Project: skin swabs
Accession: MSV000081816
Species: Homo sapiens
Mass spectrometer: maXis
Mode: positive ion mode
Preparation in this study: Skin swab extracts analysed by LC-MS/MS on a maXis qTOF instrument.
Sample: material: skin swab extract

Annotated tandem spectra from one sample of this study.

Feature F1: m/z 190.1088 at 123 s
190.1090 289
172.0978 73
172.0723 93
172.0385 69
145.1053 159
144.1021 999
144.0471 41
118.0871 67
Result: The ion is C8H16NO4+. Estimated probability 1.00.

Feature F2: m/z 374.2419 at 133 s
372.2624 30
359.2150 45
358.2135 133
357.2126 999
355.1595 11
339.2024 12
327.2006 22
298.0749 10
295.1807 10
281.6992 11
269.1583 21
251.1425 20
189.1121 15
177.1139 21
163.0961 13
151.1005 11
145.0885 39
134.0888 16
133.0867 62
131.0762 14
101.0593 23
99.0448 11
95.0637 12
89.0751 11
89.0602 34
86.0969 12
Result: C15H36NO9+; most likely C15H32O9 as [M+NH4]+. No structure assigned. Estimated probability 0.97.
Possible structures for C15H32O9 [M+NH4]+ (probability): 0.06 OCCOCCOCCOCCOCC(O)COCCOCCO (in silico); 0.05 1,3-bis[2-[2-(2-hydroxyethoxy)ethoxy]ethoxy]propan-2-ol, OCCOCCOCCOCC(O)COCCOCCOCCO; 0.03 OCCOCCOCCOCCOCCOCC(O)COCCO (in silico); 0.86 none of these

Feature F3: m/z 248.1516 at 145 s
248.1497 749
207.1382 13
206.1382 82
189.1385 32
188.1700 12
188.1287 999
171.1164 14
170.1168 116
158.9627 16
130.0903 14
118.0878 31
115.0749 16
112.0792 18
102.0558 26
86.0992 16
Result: C11H22NO5+; most likely C11H21NO5 as [M+H]+. No structure assigned. Estimated probability 0.95.
Possible structures for C11H21NO5 [M+H]+ (probability): 0.16 3-[(2,4-dihydroxy-3,3-dimethylbutanoyl)amino]propyl acetate, CC(=O)OCCCNC(=O)C(O)C(C)(C)CO; 0.04 CC(=O)OCC(C)(C)C(O)C(=O)NCCCO (in silico); 0.80 none of these

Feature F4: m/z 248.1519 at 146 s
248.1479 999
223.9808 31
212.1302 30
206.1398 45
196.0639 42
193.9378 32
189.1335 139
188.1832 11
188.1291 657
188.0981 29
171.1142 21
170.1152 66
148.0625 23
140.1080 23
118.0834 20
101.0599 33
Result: C11H22NO5+; most likely C11H21NO5 as [M+H]+. No structure assigned. Estimated probability 0.93.
Possible structures for C11H21NO5 [M+H]+ (probability): 0.16 3-[(2,4-dihydroxy-3,3-dimethylbutanoyl)amino]propyl acetate, CC(=O)OCCCNC(=O)C(O)C(C)(C)CO; 0.04 CC(=O)OCC(C)(C)C(O)C(=O)NCCCO (in silico); 0.80 none of these

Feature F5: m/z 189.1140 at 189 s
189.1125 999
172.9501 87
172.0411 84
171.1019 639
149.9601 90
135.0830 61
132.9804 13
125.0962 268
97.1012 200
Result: C9H17O4+; most likely C9H16O4 as [M+H]+. No structure assigned. Estimated probability 0.94.
Possible structures for C9H16O4 [M+H]+ (probability): 0.16 Azelaic acid, O=C(O)CCCCCCCC(=O)O; 0.84 none of these
